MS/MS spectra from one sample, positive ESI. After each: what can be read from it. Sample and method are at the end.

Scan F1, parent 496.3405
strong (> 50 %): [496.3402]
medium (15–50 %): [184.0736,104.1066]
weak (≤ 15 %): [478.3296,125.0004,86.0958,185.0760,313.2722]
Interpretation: Level 3: LPC 16:0 | C24H50NO7P | [M+H]+. The spectrum gives chain length, not branching or attachment site. It comes off at 367 s.
Peak assignments: 496.3402 C24H51NO7P+ (precursor); 313.2722 C19H37O3+ loss of C5H14NO4P; 184.0736 C5H15NO4P+; 125.0004 C2H6O4P+; 104.1066 C5H14NO+; 86.0958 C5H12N+

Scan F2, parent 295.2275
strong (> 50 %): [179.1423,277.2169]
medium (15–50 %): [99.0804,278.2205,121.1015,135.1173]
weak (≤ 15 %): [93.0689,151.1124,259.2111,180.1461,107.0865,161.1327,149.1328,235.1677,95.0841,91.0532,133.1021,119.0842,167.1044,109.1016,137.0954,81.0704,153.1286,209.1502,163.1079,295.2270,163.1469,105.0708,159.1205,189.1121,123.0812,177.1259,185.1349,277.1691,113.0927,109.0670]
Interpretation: [M+H]+ of FA 18:3;O, C18H30O3; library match, given at the level the spectrum supports. The places of the oxygens and of any double bond are not determined. It comes off at 354 s.
Peak assignments: 295.2270 C18H31O3+ (precursor); 235.1677 C15H23O2+ loss of C3H8O; 179.1423 C12H19O+ loss of C6H12O2; 163.1469 C12H19+ loss of C6H12O3; 161.1327 C12H17+ loss of C6H14O3; 149.1328 C11H17+ loss of C7H14O3; 137.0954 C9H13O+ loss of C9H18O2; 135.1173 C10H15+ loss of C8H16O3; 121.1015 C9H13+ loss of C9H18O3; 119.0842 C9H11+ loss of C9H20O3; 109.1016 C8H13+ loss of C10H18O3; 99.0804 C6H11O+ loss of C12H20O2; 93.0689 C7H9+; 91.0532 C7H7+; 81.0704 C6H9+

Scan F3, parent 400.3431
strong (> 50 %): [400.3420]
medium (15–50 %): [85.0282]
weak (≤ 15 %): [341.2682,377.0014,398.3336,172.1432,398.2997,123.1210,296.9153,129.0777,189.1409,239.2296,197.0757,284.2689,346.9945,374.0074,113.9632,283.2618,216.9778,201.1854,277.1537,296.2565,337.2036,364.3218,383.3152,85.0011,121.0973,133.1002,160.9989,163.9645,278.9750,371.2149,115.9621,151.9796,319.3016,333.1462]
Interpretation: The ion is C23H46NO4+. Confidence 1.00. It comes off at 369 s.
Peak assignments: 400.3420 C23H46NO4+ (precursor); 383.3152 C23H43O4+ loss of NH3; 341.2682 C20H37O4+ loss of C3H9N; 283.2618 C18H35O2+ loss of C5H11NO2; 133.1002 C10H13+; 85.0282 C4H5O2+

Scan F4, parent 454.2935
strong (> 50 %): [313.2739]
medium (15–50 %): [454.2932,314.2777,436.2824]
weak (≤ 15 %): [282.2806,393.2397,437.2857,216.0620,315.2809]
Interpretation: lysophosphatidylethanolamine; LPE 16:0; C21H44NO7P; [M+H]+. It comes off at 353 s.
Peak assignments: 454.2932 C21H45NO7P+ (precursor); 436.2824 C21H43NO6P+ loss of H2O; 393.2397 C19H38O6P+ loss of C2H7NO; 313.2739 C19H37O3+ loss of C2H8NO4P; 216.0620 C5H15NO6P+

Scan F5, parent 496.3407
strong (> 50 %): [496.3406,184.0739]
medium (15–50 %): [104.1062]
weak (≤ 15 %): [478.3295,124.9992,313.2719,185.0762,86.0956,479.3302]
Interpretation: [M+H]+ of LPC 16:0, C24H50NO7P (rule-based lipid annotation). It comes off at 369 s.
Peak assignments: 496.3406 C24H51NO7P+ (precursor); 478.3295 C24H49NO6P+ loss of H2O; 313.2719 C19H37O3+ loss of C5H14NO4P; 124.9992 C2H6O4P+; 104.1062 C5H14NO+; 86.0956 C5H12N+

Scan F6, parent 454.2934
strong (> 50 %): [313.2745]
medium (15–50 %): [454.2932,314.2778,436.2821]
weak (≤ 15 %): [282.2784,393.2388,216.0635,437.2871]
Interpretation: [M+H]+ of LPE 16:0, C21H44NO7P (rule-based lipid annotation). It comes off at 354 s.
Peak assignments: 454.2932 C21H45NO7P+ (precursor); 436.2821 C21H43NO6P+ loss of H2O; 393.2388 C19H38O6P+ loss of C2H7NO; 282.2784 C18H36NO+ loss of C3H9O6P; 216.0635 C5H15NO6P+

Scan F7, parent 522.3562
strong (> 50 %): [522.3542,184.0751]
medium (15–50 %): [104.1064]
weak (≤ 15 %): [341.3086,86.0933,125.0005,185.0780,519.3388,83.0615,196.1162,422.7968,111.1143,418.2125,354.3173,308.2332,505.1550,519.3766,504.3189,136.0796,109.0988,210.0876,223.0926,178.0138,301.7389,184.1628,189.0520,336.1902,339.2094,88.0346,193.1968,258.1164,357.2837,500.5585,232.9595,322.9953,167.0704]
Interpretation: The ion is C26H53NO7P+. Confidence 1.00. It comes off at 381 s.
Peak assignments: 522.3542 C26H53NO7P+ (precursor); 308.2332 C15H35NO3P+; 210.0876 C7H17NO4P+; 189.0520 C4H14O6P+; 184.0751 C12H10NO+; 167.0704 C9H11O3+; 125.0005 C2H6O4P+; 104.1064 C5H14NO+

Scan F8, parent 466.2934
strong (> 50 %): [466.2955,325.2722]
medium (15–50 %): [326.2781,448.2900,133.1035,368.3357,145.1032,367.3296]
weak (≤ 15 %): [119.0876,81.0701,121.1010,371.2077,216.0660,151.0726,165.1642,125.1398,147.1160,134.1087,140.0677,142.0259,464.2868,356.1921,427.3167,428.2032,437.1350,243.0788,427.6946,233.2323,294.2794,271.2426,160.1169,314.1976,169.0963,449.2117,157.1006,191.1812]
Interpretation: [M+H]+ of LPE 17:1, C22H44NO7P (rule-based lipid annotation). Double-bond position and branching are not determined. It comes off at 347 s.
Peak assignments: 466.2955 C22H45NO7P+ (precursor); 325.2722 C20H37O3+ loss of C2H8NO4P; 165.1642 C12H21+; 157.1006 C12H13+; 147.1160 C11H15+; 142.0259 C2H9NO4P+; 121.1010 C9H13+; 81.0701 C6H9+

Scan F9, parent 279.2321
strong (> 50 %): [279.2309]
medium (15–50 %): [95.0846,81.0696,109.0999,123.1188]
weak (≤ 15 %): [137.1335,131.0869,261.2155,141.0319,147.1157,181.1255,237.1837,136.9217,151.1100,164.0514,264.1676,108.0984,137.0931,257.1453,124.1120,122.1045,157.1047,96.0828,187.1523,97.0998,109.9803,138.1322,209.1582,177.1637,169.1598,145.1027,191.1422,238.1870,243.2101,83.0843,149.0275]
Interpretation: The ion is C18H31O2+. Confidence 1.00. It comes off at 406 s.
Peak assignments: 279.2309 C18H31O2+ (precursor); 243.2101 C18H27+ loss of 2 H2O; 237.1837 C15H25O2+ loss of C3H6; 191.1422 C13H19O+ loss of C5H12O; 177.1637 C13H21+ loss of C5H10O2; 147.1157 C11H15+ loss of C7H16O2; 109.0999 C8H13+ loss of C10H18O2; 95.0846 C7H11+ loss of C11H20O2; 83.0843 C6H11+ loss of C12H20O2; 81.0696 C6H9+ loss of C12H22O2

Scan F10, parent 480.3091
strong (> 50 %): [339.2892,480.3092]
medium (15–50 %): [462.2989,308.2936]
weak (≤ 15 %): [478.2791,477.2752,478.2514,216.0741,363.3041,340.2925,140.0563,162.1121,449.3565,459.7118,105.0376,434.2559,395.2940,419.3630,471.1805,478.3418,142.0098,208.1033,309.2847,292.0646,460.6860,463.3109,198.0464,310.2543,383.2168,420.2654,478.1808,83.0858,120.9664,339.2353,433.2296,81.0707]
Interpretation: [M+H]+ of LPE 18:1, C23H46NO7P (rule-based lipid annotation). It comes off at 361 s.
Peak assignments: 480.3092 C23H47NO7P+ (precursor); 339.2892 C21H39O3+ loss of C2H8NO4P; 308.2936 C20H38NO+ loss of C3H9O6P; 162.1121 C7H16NO3+; 83.0858 C6H11+

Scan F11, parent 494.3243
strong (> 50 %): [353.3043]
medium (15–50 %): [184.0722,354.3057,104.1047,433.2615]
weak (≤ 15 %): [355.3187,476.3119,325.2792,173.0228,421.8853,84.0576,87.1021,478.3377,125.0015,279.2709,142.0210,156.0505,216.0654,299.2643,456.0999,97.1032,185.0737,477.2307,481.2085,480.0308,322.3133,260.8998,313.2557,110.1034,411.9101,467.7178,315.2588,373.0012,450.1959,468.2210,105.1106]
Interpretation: The ion is C24H49NO7P+. Confidence 0.98. It comes off at 386 s.
Peak assignments: 476.3119 C24H47NO6P+ loss of H2O; 355.3187 C22H43O3+ loss of C2H6NO4P; 353.3043 C22H41O3+ loss of C2H8NO4P; 184.0722 C5H15NO4P+

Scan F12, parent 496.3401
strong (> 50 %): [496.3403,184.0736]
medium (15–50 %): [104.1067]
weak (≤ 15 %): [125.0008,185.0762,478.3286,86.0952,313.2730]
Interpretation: LPC 16:0, C24H50NO7P, [M+H]+; lysophosphatidylcholine by its class-specific fragments. It comes off at 368 s.
Peak assignments: 496.3403 C24H51NO7P+ (precursor); 478.3286 C24H49NO6P+ loss of H2O; 313.2730 C19H37O3+ loss of C5H14NO4P; 184.0736 C5H15NO4P+; 104.1067 C5H14NO+; 86.0952 C5H12N+

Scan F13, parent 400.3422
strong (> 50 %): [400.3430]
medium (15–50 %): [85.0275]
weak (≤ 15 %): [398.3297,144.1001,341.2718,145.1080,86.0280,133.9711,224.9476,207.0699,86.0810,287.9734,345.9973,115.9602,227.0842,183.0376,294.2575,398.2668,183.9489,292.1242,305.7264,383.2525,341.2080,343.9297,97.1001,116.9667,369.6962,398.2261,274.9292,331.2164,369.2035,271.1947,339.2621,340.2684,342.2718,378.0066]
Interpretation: The ion is C23H46NO4+. Confidence 0.98. It comes off at 370 s.
Peak assignments: 400.3430 C23H46NO4+ (precursor); 97.1001 C7H13+; 85.0275 C4H5O2+

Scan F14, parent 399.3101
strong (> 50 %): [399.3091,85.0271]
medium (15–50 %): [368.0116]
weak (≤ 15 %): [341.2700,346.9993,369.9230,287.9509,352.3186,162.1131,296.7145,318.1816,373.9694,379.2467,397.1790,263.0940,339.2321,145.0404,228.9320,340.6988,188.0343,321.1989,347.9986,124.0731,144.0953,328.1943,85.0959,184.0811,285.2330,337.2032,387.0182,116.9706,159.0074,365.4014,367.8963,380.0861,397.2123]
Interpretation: No annotation. It comes off at 395 s.

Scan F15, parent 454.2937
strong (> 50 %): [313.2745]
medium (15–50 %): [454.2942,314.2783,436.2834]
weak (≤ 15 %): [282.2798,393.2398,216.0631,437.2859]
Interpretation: Level 3: LPE 16:0 | C21H44NO7P | [M+H]+. It comes off at 352 s.
Peak assignments: 454.2942 C21H45NO7P+ (precursor); 393.2398 C19H38O6P+ loss of C2H7NO; 216.0631 C5H15NO6P+

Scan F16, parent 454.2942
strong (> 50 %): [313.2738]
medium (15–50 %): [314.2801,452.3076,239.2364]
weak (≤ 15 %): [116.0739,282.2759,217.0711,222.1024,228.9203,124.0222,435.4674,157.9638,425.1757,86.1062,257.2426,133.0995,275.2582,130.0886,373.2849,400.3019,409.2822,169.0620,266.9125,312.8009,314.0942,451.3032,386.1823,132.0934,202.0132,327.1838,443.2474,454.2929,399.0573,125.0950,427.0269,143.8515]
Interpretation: Level 3: LPE 16:0 | C21H44NO7P | [M+H]+. Branching and the place of the chain on the backbone are not determined. It comes off at 341 s.
Peak assignments: 454.2929 C21H45NO7P+ (precursor); 313.2738 C19H37O3+ loss of C2H8NO4P; 275.2582 C16H35O3+ loss of C5H10NO4P; 239.2364 C16H31O+; 169.0620 C5H14O4P+; 125.0950 C8H13O+

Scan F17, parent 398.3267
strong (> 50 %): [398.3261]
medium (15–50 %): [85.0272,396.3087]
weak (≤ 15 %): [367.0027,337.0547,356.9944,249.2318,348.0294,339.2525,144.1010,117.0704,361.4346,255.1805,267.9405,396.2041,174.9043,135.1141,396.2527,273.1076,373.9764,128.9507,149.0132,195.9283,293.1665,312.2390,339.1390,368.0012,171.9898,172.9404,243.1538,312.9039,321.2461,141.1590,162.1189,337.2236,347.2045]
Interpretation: CAR 16:1, C23H43NO4, [M+H]+; acylcarnitine by its class-specific fragments. It comes off at 342 s.
Peak assignments: 398.3261 C23H44NO4+ (precursor); 339.2525 C20H35O4+ loss of C3H9N; 144.1010 C7H14NO2+; 117.0704 C9H9+; 85.0272 C4H5O2+

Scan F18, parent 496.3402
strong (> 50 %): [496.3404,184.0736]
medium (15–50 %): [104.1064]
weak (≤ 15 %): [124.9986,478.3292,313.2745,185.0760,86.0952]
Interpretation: Lipid: LPC 16:0 (C24H50NO7P, [M+H]+). It comes off at 368 s.
Peak assignments: 496.3404 C24H51NO7P+ (precursor); 478.3292 C24H49NO6P+ loss of H2O; 184.0736 C5H15NO4P+; 124.9986 C2H6O4P+; 104.1064 C5H14NO+; 86.0952 C5H12N+

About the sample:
Organism or sample type: Homo sapiens
MS platform: impact
Extract: ethanol-water (9:1)
Clinical group: healthy
Method: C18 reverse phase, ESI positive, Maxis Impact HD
Time: day 6
Material: feces
Title: Malawi Legume Study
